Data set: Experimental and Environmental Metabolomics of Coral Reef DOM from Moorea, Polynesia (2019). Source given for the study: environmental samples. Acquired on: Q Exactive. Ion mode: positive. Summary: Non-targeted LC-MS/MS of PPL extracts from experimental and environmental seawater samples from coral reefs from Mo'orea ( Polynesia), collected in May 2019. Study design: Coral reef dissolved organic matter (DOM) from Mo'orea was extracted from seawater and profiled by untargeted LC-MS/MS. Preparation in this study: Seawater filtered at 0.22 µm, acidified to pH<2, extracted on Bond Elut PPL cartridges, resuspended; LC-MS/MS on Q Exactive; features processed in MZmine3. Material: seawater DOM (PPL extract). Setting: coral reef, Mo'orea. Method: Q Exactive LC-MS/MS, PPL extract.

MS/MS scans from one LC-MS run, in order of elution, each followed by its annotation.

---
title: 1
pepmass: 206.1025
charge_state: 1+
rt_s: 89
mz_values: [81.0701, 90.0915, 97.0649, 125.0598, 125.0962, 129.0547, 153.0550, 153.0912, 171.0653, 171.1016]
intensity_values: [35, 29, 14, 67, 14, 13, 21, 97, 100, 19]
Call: Composition C8H16NO5+; not identified further.
Fragment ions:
- m/z 171.0653 C8H11O4+ (H2O + NH3 lost)
- m/z 153.0550 C8H9O3+ (2 H2O + NH3 lost)
- m/z 129.0547 C6H9O3+ (C2H7NO2 lost)
- m/z 125.0598 C7H9O2+ (CH7NO3 lost)
- m/z 97.0649 C6H9O+ (C2H7NO4 lost)
- m/z 81.0701 C6H9+ (C2H7NO5 lost)

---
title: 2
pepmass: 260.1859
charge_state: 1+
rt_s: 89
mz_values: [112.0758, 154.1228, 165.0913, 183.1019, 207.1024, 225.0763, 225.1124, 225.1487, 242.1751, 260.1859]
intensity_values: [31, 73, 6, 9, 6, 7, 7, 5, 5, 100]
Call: Composition C13H26NO4+; not identified further.
Fragment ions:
- m/z 260.1859 C13H26NO4+ precursor
- m/z 242.1751 C13H24NO3+ (H2O lost)
- m/z 225.1487 C13H21O3+ (H2O + NH3 lost)
- m/z 183.1019 C10H15O3+ (C3H11NO lost)
- m/z 165.0913 C10H13O2+ (C3H13NO2 lost)
- m/z 154.1228 C9H16NO+ (C4H10O3 lost)
- m/z 112.0758 C6H10NO+ (C7H16O3 lost)

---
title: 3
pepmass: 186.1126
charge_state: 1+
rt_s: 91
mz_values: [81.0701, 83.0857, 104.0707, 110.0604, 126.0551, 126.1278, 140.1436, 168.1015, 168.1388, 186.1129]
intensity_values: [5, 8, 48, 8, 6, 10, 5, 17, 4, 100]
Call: Composition C9H16NO3+; not identified further.
Fragment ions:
- m/z 186.1129 C9H16NO3+ precursor
- m/z 168.1015 C9H14NO2+ (H2O lost)
- m/z 126.0551 C6H8NO2+ (C3H8O lost)
- m/z 110.0604 C6H8NO+ (C3H8O2 lost)
- m/z 104.0707 C4H10NO2+ (C5H6O lost)
- m/z 83.0857 C6H11+ (C3H5NO3 lost)
- m/z 81.0701 C6H9+ (C3H7NO3 lost)

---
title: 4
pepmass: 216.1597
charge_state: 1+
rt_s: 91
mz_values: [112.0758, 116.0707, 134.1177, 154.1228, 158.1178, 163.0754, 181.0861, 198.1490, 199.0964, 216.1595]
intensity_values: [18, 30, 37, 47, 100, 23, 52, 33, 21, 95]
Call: Composition C11H22NO3+; not identified further.
Fragment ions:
- m/z 216.1595 C11H22NO3+ precursor
- m/z 198.1490 C11H20NO2+ (H2O lost)
- m/z 158.1178 C8H16NO2+ (C3H6O lost)
- m/z 154.1228 C9H16NO+ (C2H6O2 lost)
- m/z 134.1177 C6H16NO2+ (C5H6O lost)
- m/z 116.0707 C5H10NO2+ (C6H12O lost)
- m/z 112.0758 C6H10NO+ (C5H12O2 lost)

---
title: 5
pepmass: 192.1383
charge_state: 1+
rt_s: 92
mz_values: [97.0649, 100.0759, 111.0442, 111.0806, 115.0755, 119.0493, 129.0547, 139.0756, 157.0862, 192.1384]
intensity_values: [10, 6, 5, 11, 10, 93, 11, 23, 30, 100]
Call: Composition C12H18NO+; not identified further. Class: Benzene and substituted derivatives.
Fragment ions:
- m/z 192.1384 C12H18NO+ precursor
- m/z 119.0493 C8H7O+ (C4H11N lost)
- m/z 111.0806 C7H11O+ (C5H7N lost)
- m/z 100.0759 C5H10NO+ (C7H8 lost)
- m/z 97.0649 C6H9O+ (C6H9N lost)

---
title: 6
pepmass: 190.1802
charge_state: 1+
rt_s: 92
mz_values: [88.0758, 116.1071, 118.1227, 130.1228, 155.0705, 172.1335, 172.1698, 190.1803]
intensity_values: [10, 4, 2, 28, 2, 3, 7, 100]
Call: Likely formula C10H23NO2 ([M+H]+, ion C10H24NO2+).
Fragment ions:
- m/z 190.1803 C10H24NO2+ precursor
- m/z 172.1698 C10H22NO+ (H2O lost)
- m/z 130.1228 C7H16NO+ (C3H8O lost)
- m/z 118.1227 C6H16NO+ (C4H8O lost)
- m/z 116.1071 C6H14NO+ (C4H10O lost)
- m/z 88.0758 C4H10NO+ (C6H14O lost)

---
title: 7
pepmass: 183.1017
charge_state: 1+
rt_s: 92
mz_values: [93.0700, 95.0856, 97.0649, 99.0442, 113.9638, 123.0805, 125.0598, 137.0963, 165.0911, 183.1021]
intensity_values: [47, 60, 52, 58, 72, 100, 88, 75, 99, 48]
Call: Composition C10H15O3+; not identified further.
Fragment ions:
- m/z 183.1021 C10H15O3+ precursor
- m/z 165.0911 C10H13O2+ (H2O lost)
- m/z 137.0963 C9H13O+ (CH2O2 lost)
- m/z 125.0598 C7H9O2+ (C3H6O lost)
- m/z 99.0442 C5H7O2+ (C5H8O lost)
- m/z 97.0649 C6H9O+ (C4H6O2 lost)
- m/z 95.0856 C7H11+ (C3H4O3 lost)
- m/z 93.0700 C7H9+ (C3H6O3 lost)

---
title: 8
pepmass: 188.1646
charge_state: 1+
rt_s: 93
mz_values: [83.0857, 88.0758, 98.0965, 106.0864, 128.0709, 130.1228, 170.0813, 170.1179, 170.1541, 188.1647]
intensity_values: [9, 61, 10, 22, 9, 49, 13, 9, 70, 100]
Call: Likely formula C10H21NO2 ([M+H]+, ion C10H22NO2+).
Fragment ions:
- m/z 188.1647 C10H22NO2+ precursor
- m/z 170.1541 C10H20NO+ (H2O lost)
- m/z 130.1228 C7H16NO+ (C3H6O lost)
- m/z 106.0864 C4H12NO2+ (C6H10 lost)
- m/z 98.0965 C6H12N+ (C4H10O2 lost)
- m/z 88.0758 C4H10NO+ (C6H12O lost)
- m/z 83.0857 C6H11+ (C4H11NO2 lost)
